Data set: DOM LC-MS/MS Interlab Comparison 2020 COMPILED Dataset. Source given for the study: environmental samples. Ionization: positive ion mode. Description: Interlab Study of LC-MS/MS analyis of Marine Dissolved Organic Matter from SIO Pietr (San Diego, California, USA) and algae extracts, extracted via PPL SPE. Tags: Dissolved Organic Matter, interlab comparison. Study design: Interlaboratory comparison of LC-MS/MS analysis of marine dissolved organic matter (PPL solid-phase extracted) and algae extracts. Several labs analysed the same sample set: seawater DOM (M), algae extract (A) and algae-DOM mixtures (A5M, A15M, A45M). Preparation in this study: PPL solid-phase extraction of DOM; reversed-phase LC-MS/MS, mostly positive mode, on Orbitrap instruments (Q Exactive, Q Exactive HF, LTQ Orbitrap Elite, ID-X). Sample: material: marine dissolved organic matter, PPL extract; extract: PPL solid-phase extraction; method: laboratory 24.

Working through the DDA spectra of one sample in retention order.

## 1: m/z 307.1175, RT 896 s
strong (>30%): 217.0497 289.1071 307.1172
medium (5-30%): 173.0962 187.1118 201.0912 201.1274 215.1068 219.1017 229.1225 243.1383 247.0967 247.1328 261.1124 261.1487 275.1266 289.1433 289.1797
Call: Ion formula C16H19O6+; adduct and structure open. Estimated probability 0.99.
Peaks:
m/z 173.0962 C12H13O+
m/z 187.1118 C13H15O+
m/z 201.0912 C13H13O2+
m/z 201.1274 C14H17O+
m/z 215.1068 C14H15O2+ (C2H4O4 lost)
m/z 217.0497 C12H9O4+ (C4H10O2 lost)
m/z 219.1017 C13H15O3+ (C3H4O3 lost)
m/z 229.1225 C15H17O2+ (CH2O4 lost)
m/z 247.0967 C14H15O4+ (C2H4O2 lost)
m/z 261.1124 C15H17O4+ (CH2O2 lost)
m/z 289.1071 C16H17O5+ (H2O lost)
m/z 307.1172 C16H19O6+ precursor

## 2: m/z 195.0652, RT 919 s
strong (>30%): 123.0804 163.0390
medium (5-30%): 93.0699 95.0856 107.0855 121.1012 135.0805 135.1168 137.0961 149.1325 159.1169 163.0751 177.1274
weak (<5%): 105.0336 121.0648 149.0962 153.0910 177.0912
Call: Ion C10H11O4+, likely [M+H]+ of C10H10O4; structure open. Estimated probability 1.00.
Peaks:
m/z 93.0699 C7H9+
m/z 95.0856 C7H11+ (C3O4 lost)
m/z 107.0855 C8H11+ (C2O4 lost)
m/z 123.0804 C8H11O+ (C2O3 lost)
m/z 163.0390 C9H7O3+ (CH4O lost)
Ranked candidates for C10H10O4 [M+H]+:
Dimethyl phthalate, COC(=O)c1ccccc1C(=O)OC (0.23)
other (0.77)

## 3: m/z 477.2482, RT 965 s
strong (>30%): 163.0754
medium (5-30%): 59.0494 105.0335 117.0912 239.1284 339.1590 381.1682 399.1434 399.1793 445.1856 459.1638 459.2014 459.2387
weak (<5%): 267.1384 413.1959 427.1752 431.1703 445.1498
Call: Ion formula C26H37O8+; adduct and structure open. Estimated probability 0.91.
Peaks:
m/z 59.0494 C3H7O+
m/z 105.0335 C7H5O+
m/z 117.0912 C6H13O2+
m/z 163.0754 C10H11O2+
m/z 239.1284 C13H19O4+
m/z 267.1384 C18H19O2+
m/z 399.1793 C23H27O6+ (C3H10O2 lost)
m/z 413.1959 C24H29O6+ (C2H8O2 lost)
m/z 459.2387 C26H35O7+ (H2O lost)

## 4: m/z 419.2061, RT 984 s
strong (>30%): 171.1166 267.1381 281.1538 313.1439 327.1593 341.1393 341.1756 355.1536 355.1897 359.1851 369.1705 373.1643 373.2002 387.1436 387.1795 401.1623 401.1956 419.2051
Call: Ion formula C23H31O7+; adduct and structure open. Estimated probability 0.99.
Peaks:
m/z 171.1166 C13H15+
m/z 267.1381 C18H19O2+
m/z 281.1538 C19H21O2+
m/z 313.1439 C19H21O4+
m/z 327.1593 C20H23O4+ (C3H8O3 lost)
m/z 341.1393 C20H21O5+ (C3H10O2 lost)
m/z 341.1756 C21H25O4+ (C2H6O3 lost)
m/z 355.1536 C21H23O5+ (C2H8O2 lost)
m/z 355.1897 C22H27O4+ (CH2O2 + H2O lost)
m/z 359.1851 C21H27O5+ (C2H4O2 lost)
m/z 369.1705 C22H25O5+ (CH6O2 lost)
m/z 373.1643 C21H25O6+ (C2H6O lost)
m/z 373.2002 C22H29O5+ (CH2O2 lost)
m/z 387.1795 C22H27O6+ (CH4O lost)
m/z 401.1956 C23H29O6+ (H2O lost)
m/z 419.2051 C23H31O7+ precursor

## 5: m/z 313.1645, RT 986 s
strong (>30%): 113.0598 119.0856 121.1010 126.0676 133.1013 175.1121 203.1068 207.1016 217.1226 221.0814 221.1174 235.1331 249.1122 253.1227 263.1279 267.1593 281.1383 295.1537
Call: Ion C16H25O6+, likely [M+H]+ of C16H24O6; structure open. Estimated probability 0.93.
Peaks:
m/z 113.0598 C6H9O2+
m/z 119.0856 C9H11+
m/z 121.1010 C9H13+
m/z 133.1013 C10H13+
m/z 175.1121 C12H15O+
m/z 203.1068 C13H15O2+
m/z 207.1016 C12H15O3+
m/z 217.1226 C14H17O2+ (C2H8O4 lost)
m/z 221.1174 C13H17O3+ (C3H8O3 lost)
m/z 235.1331 C14H19O3+ (C2H6O3 lost)
m/z 249.1122 C14H17O4+ (C2H8O2 lost)
m/z 263.1279 C15H19O4+ (CH6O2 lost)
m/z 267.1593 C15H23O4+ (CH2O2 lost)
m/z 281.1383 C15H21O5+ (CH4O lost)
m/z 295.1537 C16H23O5+ (H2O lost)

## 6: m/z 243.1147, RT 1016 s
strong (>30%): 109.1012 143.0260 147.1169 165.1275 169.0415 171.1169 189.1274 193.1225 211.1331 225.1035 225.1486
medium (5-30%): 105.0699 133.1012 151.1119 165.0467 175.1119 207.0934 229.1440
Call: Ion formula C13H20ClO2+; adduct and structure open. Estimated probability 0.91.
Peaks:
m/z 105.0699 C8H9+
m/z 109.1012 C8H13+
m/z 133.1012 C10H13+
m/z 143.0260 C7H8ClO+
m/z 147.1169 C11H15+ (C2H5ClO2 lost)
m/z 151.1119 C10H15O+ (C3H5ClO lost)
m/z 165.0467 C10H10Cl+ (C3H10O2 lost)
m/z 165.1275 C11H17O+ (C2H3ClO lost)
m/z 169.0415 C9H10ClO+ (C4H10O lost)
m/z 171.1169 C13H15+ (H5ClO2 lost)
m/z 175.1119 C12H15O+ (CH5ClO lost)
m/z 189.1274 C13H17O+ (H3ClO lost)
m/z 193.1225 C12H17O2+ (CH3Cl lost)
m/z 207.0934 C13H16Cl+ (2 H2O lost)
m/z 225.1035 C13H18ClO+ (H2O lost)

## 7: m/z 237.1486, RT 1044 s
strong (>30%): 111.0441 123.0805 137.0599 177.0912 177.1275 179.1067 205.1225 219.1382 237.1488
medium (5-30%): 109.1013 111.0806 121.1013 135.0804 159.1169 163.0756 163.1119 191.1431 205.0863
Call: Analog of Eremofortin B (C=C(C)C1CC2(C)C(=CC1=O)C1OC1C(O)C2C); mass difference -12.0000, -C. That gives C14H20O3 ([M+H]+). Treat the relationship as a lead only.
Peaks:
m/z 109.1013 C8H13+
m/z 111.0806 C7H11O+
m/z 121.1013 C9H13+
m/z 123.0805 C8H11O+
m/z 135.0804 C9H11O+
m/z 137.0599 C8H9O2+
m/z 159.1169 C12H15+ (C2H6O3 lost)
m/z 163.0756 C10H11O2+ (C4H10O lost)
m/z 163.1119 C11H15O+ (C3H6O2 lost)
m/z 177.0912 C11H13O2+ (C3H8O lost)
m/z 177.1275 C12H17O+ (C2H4O2 lost)
m/z 179.1067 C11H15O2+ (C3H6O lost)
m/z 191.1431 C13H19O+ (CH2O2 lost)
m/z 219.1382 C14H19O2+ (H2O lost)
m/z 237.1488 C14H21O3+ precursor

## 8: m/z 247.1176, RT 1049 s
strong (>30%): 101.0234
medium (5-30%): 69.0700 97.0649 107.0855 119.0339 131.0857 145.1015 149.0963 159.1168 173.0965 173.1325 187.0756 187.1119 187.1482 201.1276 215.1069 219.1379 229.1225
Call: Ion C11H19O6+, likely [M+H]+ of C11H18O6; structure open. Estimated probability 0.91.
Peaks:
m/z 69.0700 C5H9+
m/z 97.0649 C6H9O+
m/z 101.0234 C4H5O3+
m/z 107.0855 C8H11+
m/z 119.0339 C4H7O4+
m/z 131.0857 C10H11+
m/z 149.0963 C10H13O+ (CH6O5 lost)

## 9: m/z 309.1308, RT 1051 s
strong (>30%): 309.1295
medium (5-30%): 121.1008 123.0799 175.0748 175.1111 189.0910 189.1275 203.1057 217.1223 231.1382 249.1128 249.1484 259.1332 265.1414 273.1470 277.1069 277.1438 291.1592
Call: Ion formula C14H22NaO6+; adduct and structure open. Another ion of the same compound would help confirm this. Estimated probability 0.97.
Peaks:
m/z 121.1008 C9H13+
m/z 123.0799 C8H11O+
m/z 175.0748 C11H11O2+
m/z 175.1111 C12H15O+
m/z 189.0910 C12H13O2+
m/z 189.1275 C13H17O+
m/z 217.1223 C14H17O2+ (H5NaO4 lost)
m/z 249.1128 C14H17O4+ (H5NaO2 lost)
m/z 265.1414 C13H22NaO4+ (CO2 lost)
m/z 309.1295 C14H22NaO6+ precursor

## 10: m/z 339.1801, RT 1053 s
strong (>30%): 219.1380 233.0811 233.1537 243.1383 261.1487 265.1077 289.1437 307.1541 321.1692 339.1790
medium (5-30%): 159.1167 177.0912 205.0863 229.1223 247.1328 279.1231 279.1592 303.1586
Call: Ion C18H27O6+, likely [M+H]+ of C18H26O6; structure open. Estimated probability 0.88.
Peaks:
m/z 159.1167 C12H15+
m/z 177.0912 C11H13O2+
m/z 205.0863 C12H13O3+
m/z 219.1380 C14H19O2+
m/z 229.1223 C15H17O2+
m/z 233.1537 C15H21O2+
m/z 243.1383 C16H19O2+ (C2H8O4 lost)
m/z 247.1328 C15H19O3+ (C3H8O3 lost)
m/z 261.1487 C16H21O3+ (C2H6O3 lost)
m/z 265.1077 C14H17O5+ (C4H10O lost)
m/z 279.1231 C15H19O5+ (C3H8O lost)
m/z 279.1592 C16H23O4+ (C2H4O2 lost)
m/z 289.1437 C17H21O4+ (CH6O2 lost)
m/z 303.1586 C18H23O4+ (2 H2O lost)
m/z 307.1541 C17H23O5+ (CH4O lost)
m/z 321.1692 C18H25O5+ (H2O lost)
m/z 339.1790 C18H27O6+ precursor

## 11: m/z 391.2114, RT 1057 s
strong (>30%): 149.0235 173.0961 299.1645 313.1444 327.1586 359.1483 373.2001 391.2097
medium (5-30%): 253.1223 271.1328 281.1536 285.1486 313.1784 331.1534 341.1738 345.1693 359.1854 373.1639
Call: Ion formula C22H31O6+; adduct and structure open. Estimated probability 1.00.
Peaks:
m/z 149.0235 C8H5O3+
m/z 173.0961 C12H13O+
m/z 271.1328 C17H19O3+
m/z 281.1536 C19H21O2+
m/z 285.1486 C18H21O3+
m/z 299.1645 C19H23O3+ (C3H8O3 lost)
m/z 313.1444 C19H21O4+ (C3H10O2 lost)
m/z 327.1586 C20H23O4+ (C2H8O2 lost)
m/z 331.1534 C19H23O5+ (C3H8O lost)
m/z 345.1693 C20H25O5+ (C2H6O lost)
m/z 359.1854 C21H27O5+ (CH4O lost)
m/z 373.2001 C22H29O5+ (H2O lost)
m/z 391.2097 C22H31O6+ precursor

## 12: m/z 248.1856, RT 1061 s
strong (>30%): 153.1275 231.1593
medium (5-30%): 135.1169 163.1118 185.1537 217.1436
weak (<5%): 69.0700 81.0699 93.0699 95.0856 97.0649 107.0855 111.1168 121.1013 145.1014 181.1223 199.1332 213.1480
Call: Ion C12H26NO4+, likely [M+NH4]+ of C12H22O4; structure open. Estimated probability 0.99.
Peaks:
m/z 135.1169 C10H15+
m/z 153.1275 C10H17O+ (C2H9NO3 lost)
m/z 163.1118 C11H15O+ (CH11NO3 lost)
m/z 185.1537 C11H21O2+ (CH5NO2 lost)
m/z 217.1436 C11H21O4+ (CH5N lost)
m/z 231.1593 C12H23O4+ (NH3 lost)
Ranked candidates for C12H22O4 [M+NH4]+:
Dodecanedioic acid, O=C(O)CCCCCCCCCCC(=O)O (0.30)
11-methoxy-11-oxoundecanoic acid, COC(=O)CCCCCCCCCC(=O)O (0.28)
other (0.42)

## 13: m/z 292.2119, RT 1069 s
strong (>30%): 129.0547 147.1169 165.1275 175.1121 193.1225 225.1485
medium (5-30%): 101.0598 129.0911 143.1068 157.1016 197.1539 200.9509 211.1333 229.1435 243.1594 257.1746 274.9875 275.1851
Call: Ion C14H30NO5+, likely [M+NH4]+ of C14H26O5; structure open. Estimated probability 0.99.
Peaks:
m/z 101.0598 C5H9O2+
m/z 129.0547 C6H9O3+
m/z 129.0911 C7H13O2+
m/z 143.1068 C8H15O2+
m/z 147.1169 C11H15+
m/z 157.1016 C12H13+
m/z 165.1275 C11H17O+
m/z 175.1121 C12H15O+
m/z 193.1225 C12H17O2+ (C2H13NO3 lost)
m/z 197.1539 C12H21O2+ (C2H9NO3 lost)
m/z 211.1333 C12H19O3+ (C2H11NO2 lost)
m/z 225.1485 C13H21O3+ (CH9NO2 lost)
m/z 229.1435 C12H21O4+ (C2H9NO lost)
m/z 243.1594 C13H23O4+ (CH7NO lost)
m/z 257.1746 C14H25O4+ (H2O + NH3 lost)
m/z 275.1851 C14H27O5+ (NH3 lost)

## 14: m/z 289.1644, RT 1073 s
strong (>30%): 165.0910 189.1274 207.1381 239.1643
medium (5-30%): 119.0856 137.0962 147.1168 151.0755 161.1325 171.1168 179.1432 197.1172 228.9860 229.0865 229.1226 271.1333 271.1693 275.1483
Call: Ion formula C14H25O6+; adduct and structure open. Another ion of the same compound would help confirm this. Estimated probability 0.93.
Peaks:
m/z 119.0856 C9H11+
m/z 137.0962 C9H13O+
m/z 147.1168 C11H15+
m/z 151.0755 C9H11O2+
m/z 161.1325 C12H17+
m/z 171.1168 C13H15+
m/z 179.1432 C12H19O+
m/z 189.1274 C13H17O+
m/z 197.1172 C11H17O3+ (C3H8O3 lost)
m/z 207.1381 C13H19O2+ (CH6O4 lost)
m/z 275.1483 C13H23O6+ (CH2 lost)

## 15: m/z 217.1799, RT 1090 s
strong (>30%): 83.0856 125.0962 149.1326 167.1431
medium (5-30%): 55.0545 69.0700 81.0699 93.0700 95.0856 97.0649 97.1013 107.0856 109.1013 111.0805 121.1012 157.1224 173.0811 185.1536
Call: Level 3: related to the [M+H]+ ion of Dodecanedioic acid, O=C(O)CCCCCCCCCCC(=O)O, with +H2 -O (-13.9793 Da). So [M+H]+ of C12H24O3. The scaffold is a hypothesis.
Peaks:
m/z 55.0545 C4H7+
m/z 69.0700 C5H9+
m/z 81.0699 C6H9+
m/z 83.0856 C6H11+
m/z 93.0700 C7H9+
m/z 95.0856 C7H11+
m/z 97.0649 C6H9O+
m/z 97.1013 C7H13+
m/z 107.0856 C8H11+
m/z 109.1013 C8H13+
m/z 111.0805 C7H11O+
m/z 121.1012 C9H13+ (C3H12O3 lost)
m/z 149.1326 C11H17+ (CH8O3 lost)
m/z 167.1431 C11H19O+ (CH6O2 lost)
m/z 185.1536 C11H21O2+ (CH4O lost)

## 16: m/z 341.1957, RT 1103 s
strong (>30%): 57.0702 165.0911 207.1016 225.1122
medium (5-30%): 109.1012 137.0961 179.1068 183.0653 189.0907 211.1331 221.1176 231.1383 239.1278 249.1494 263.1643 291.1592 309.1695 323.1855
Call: Ion formula C18H29O6+; adduct and structure open. Estimated probability 0.99.
Peaks:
m/z 57.0702 C4H9+
m/z 109.1012 C8H13+
m/z 137.0961 C9H13O+
m/z 165.0911 C10H13O2+
m/z 179.1068 C11H15O2+
m/z 183.0653 C9H11O4+
m/z 207.1016 C12H15O3+
m/z 211.1331 C12H19O3+
m/z 221.1176 C13H17O3+
m/z 225.1122 C12H17O4+
m/z 231.1383 C15H19O2+
m/z 239.1278 C13H19O4+
m/z 249.1494 C15H21O3+ (C3H8O3 lost)
m/z 263.1643 C16H23O3+ (C2H6O3 lost)
m/z 291.1592 C17H23O4+ (CH6O2 lost)
m/z 309.1695 C17H25O5+ (CH4O lost)
m/z 323.1855 C18H27O5+ (H2O lost)

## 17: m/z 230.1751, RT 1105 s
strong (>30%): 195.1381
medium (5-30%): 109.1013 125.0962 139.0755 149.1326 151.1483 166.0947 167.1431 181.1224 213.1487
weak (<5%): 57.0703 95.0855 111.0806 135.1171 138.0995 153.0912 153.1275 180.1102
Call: Level 3: related to the [M+NH4]+ ion of 2-((1S)-1-Hydroxypentyl)-4-methoxy-2,3-dihydropyran-6-one, CCCCC(O)C1CC(OC)=CC(=O)O1, with +CH2 -O (-1.9793 Da). Likely C12H20O3, observed as [M+NH4]+. The link is tentative.
Peaks:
m/z 95.0855 C7H11+
m/z 109.1013 C8H13+
m/z 111.0806 C7H11O+
m/z 135.1171 C10H15+ (C2H9NO3 lost)
m/z 149.1326 C11H17+ (CH7NO3 lost)
m/z 151.1483 C11H19+ (CH5NO3 lost)
m/z 153.1275 C10H17O+ (C2H7NO2 lost)
m/z 167.1431 C11H19O+ (CH5NO2 lost)
m/z 181.1224 C11H17O2+ (CH7NO lost)
m/z 195.1381 C12H19O2+ (H2O + NH3 lost)
m/z 213.1487 C12H21O3+ (NH3 lost)

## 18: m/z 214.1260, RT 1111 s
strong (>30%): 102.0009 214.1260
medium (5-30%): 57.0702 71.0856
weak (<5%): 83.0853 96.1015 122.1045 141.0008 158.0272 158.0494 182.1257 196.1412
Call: Ion formula C11H20NOS+; adduct and structure open. Estimated probability 1.00.
Peaks:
m/z 57.0702 C4H9+
m/z 71.0856 C5H11+
m/z 102.0009 C3H4NOS+
m/z 214.1260 C11H20NOS+ precursor

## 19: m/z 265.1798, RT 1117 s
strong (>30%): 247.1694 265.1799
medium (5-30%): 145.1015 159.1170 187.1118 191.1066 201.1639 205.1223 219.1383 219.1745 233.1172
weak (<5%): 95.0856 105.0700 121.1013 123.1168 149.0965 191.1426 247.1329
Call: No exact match. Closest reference: parthenolide, C=C1C(=O)OC2C1CCC(C)=CCCC1(C)OC21 ([M+H]+ 249.1485), shifted by +16.0313 (+CH4). That gives C16H24O3 ([M+H]+). The scaffold is a hypothesis.
Peaks:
m/z 95.0856 C7H11+
m/z 105.0700 C8H9+
m/z 121.1013 C9H13+
m/z 123.1168 C9H15+
m/z 145.1015 C11H13+
m/z 149.0965 C10H13O+
m/z 159.1170 C12H15+
m/z 187.1118 C13H15O+ (C3H10O2 lost)
m/z 191.1066 C12H15O2+ (C4H10O lost)
m/z 191.1426 C13H19O+ (C3H6O2 lost)
m/z 201.1639 C15H21+ (CH2O2 + H2O lost)
m/z 205.1223 C13H17O2+ (C3H8O lost)
m/z 219.1383 C14H19O2+ (C2H6O lost)
m/z 219.1745 C15H23O+ (CH2O2 lost)
m/z 247.1694 C16H23O2+ (H2O lost)
m/z 265.1799 C16H25O3+ precursor

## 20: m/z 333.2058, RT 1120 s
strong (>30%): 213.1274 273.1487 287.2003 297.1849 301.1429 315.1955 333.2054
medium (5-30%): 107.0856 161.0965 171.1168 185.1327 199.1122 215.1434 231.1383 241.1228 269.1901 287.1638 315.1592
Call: Ion formula C20H29O4+; adduct and structure open. Estimated probability 0.99.
Peaks:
m/z 107.0856 C8H11+
m/z 161.0965 C11H13O+
m/z 171.1168 C13H15+
m/z 185.1327 C14H17+
m/z 199.1122 C14H15O+
m/z 213.1274 C15H17O+
m/z 215.1434 C15H19O+
m/z 231.1383 C15H19O2+
m/z 269.1901 C19H25O+ (CH2O2 + H2O lost)
m/z 273.1487 C17H21O3+ (C3H8O lost)
m/z 287.1638 C18H23O3+ (C2H6O lost)
m/z 287.2003 C19H27O2+ (CH2O2 lost)
m/z 297.1849 C20H25O2+ (2 H2O lost)
m/z 315.1955 C20H27O3+ (H2O lost)
m/z 333.2054 C20H29O4+ precursor

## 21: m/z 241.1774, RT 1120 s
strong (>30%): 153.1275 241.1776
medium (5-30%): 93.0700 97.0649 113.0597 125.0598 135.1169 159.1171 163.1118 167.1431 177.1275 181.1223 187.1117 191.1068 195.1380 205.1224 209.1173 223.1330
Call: Ion C12H26NaO3+, likely [M+Na]+ of C12H26O3; structure open. Another ion of the same compound would help confirm this. Estimated probability 0.92.
Peaks:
m/z 93.0700 C7H9+
m/z 97.0649 C6H9O+
m/z 135.1169 C10H15+
m/z 153.1275 C10H17O+ (C2H9NaO2 lost)
m/z 167.1431 C11H19O+ (CH7NaO2 lost)
m/z 241.1776 C12H26NaO3+ precursor

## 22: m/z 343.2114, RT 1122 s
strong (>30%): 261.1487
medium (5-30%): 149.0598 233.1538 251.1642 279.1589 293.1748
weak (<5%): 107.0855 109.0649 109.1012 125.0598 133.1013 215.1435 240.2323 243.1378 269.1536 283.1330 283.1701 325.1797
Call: Ion C18H31O6+, likely [M+H]+ of C18H30O6; structure open. Estimated probability 0.94.
Peaks:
m/z 149.0598 C9H9O2+
m/z 233.1538 C15H21O2+
m/z 243.1378 C16H19O2+
m/z 251.1642 C15H23O3+ (C3H8O3 lost)
m/z 261.1487 C16H21O3+ (C2H10O3 lost)
m/z 279.1589 C16H23O4+ (C2H8O2 lost)
m/z 293.1748 C17H25O4+ (CH6O2 lost)

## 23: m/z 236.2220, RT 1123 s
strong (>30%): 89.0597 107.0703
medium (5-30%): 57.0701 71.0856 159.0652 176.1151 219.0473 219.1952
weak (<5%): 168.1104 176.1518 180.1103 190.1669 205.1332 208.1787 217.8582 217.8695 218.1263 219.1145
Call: Ion C12H30NO3+, likely [M+NH4]+ of C12H26O3; structure open. Estimated probability 0.97.
Peaks:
m/z 57.0701 C4H9+
m/z 71.0856 C5H11+
m/z 107.0703 C4H11O3+
m/z 219.1952 C12H27O3+ (NH3 lost)
Ranked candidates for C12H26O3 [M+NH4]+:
2-(2-octoxyethoxy)ethanol, CCCCCCCCOCCOCCO (0.18)
other (0.82)

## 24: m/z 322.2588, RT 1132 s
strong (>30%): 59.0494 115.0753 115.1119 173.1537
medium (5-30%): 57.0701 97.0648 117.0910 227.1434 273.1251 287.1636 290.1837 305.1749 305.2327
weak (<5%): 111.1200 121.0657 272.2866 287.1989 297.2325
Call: Ion C16H36NO5+, likely [M+NH4]+ of C16H32O5; structure open. Class: Organooxygen compounds. Estimated probability 0.96.
Peaks:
m/z 57.0701 C4H9+
m/z 59.0494 C3H7O+
m/z 97.0648 C6H9O+
m/z 115.0753 C6H11O2+
m/z 115.1119 C7H15O+
m/z 117.0910 C6H13O2+
m/z 173.1537 C10H21O2+
m/z 305.2327 C16H33O5+ (NH3 lost)

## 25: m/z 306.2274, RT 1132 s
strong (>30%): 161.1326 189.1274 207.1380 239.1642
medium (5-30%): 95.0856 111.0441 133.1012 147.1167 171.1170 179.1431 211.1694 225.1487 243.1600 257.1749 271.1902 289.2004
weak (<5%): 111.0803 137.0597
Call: Ion C15H32NO5+, likely [M+NH4]+ of C15H28O5; structure open. Estimated probability 0.99.
Peaks:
m/z 95.0856 C7H11+
m/z 111.0441 C6H7O2+
m/z 111.0803 C7H11O+
m/z 133.1012 C10H13+
m/z 137.0597 C8H9O2+
m/z 147.1167 C11H15+
m/z 161.1326 C12H17+
m/z 179.1431 C12H19O+
m/z 189.1274 C13H17O+
m/z 207.1380 C13H19O2+ (C2H13NO3 lost)
m/z 211.1694 C13H23O2+ (C2H9NO3 lost)
m/z 225.1487 C13H21O3+ (C2H11NO2 lost)
m/z 239.1642 C14H23O3+ (CH9NO2 lost)
m/z 243.1600 C13H23O4+ (C2H9NO lost)
m/z 257.1749 C14H25O4+ (CH7NO lost)
m/z 271.1902 C15H27O4+ (H2O + NH3 lost)
m/z 289.2004 C15H29O5+ (NH3 lost)

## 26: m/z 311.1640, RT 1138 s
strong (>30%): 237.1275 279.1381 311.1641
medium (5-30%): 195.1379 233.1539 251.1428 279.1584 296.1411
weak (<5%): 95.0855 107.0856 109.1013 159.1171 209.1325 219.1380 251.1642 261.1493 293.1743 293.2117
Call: Ion formula C20H23O3+; adduct and structure open. Estimated probability 1.00.
Peaks:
m/z 195.1379 C12H19O2+
m/z 209.1325 C16H17+
m/z 237.1275 C17H17O+ (C3H6O2 lost)
m/z 251.1428 C18H19O+ (C2H4O2 lost)
m/z 261.1493 C16H21O3+ (C4H2 lost)
m/z 279.1381 C19H19O2+ (CH4O lost)
m/z 311.1641 C20H23O3+ precursor

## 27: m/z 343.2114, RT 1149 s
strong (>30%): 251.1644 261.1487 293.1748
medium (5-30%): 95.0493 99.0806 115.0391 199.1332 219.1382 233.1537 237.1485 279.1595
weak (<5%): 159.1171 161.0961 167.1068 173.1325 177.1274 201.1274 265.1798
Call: Ion formula C18H31O6+; adduct and structure open. Estimated probability 1.00.
Peaks:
m/z 95.0493 C6H7O+
m/z 99.0806 C6H11O+
m/z 115.0391 C5H7O3+
m/z 167.1068 C10H15O2+
m/z 199.1332 C11H19O3+
m/z 233.1537 C15H21O2+
m/z 237.1485 C14H21O3+
m/z 251.1644 C15H23O3+ (C3H8O3 lost)
m/z 261.1487 C16H21O3+ (C2H10O3 lost)
m/z 279.1595 C16H23O4+ (C2H8O2 lost)
m/z 293.1748 C17H25O4+ (CH6O2 lost)

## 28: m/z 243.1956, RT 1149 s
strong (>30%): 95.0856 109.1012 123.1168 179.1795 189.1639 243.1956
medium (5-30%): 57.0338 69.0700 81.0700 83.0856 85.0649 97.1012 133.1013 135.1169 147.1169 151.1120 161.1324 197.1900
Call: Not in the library, but it fragments like 12-Hydroxy lauric acid (O=C(O)CCCCCCCCCCCO) offset by +26.0157 = +C2H2. Ion C14H27O3+, neutral C14H26O3. Treat the relationship as a lead only.
Peaks:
m/z 57.0338 C3H5O+
m/z 69.0700 C5H9+
m/z 81.0700 C6H9+
m/z 83.0856 C6H11+
m/z 85.0649 C5H9O+
m/z 95.0856 C7H11+
m/z 97.1012 C7H13+
m/z 109.1012 C8H13+
m/z 123.1168 C9H15+
m/z 133.1013 C10H13+
m/z 147.1169 C11H15+ (C3H12O3 lost)
m/z 161.1324 C12H17+ (C2H10O3 lost)
m/z 189.1639 C14H21+ (3 H2O lost)
m/z 243.1956 C14H27O3+ precursor

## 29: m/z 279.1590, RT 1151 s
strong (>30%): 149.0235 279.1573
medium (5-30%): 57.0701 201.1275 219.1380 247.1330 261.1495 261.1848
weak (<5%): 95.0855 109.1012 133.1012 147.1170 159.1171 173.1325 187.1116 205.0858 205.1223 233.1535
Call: No confident match or formula.
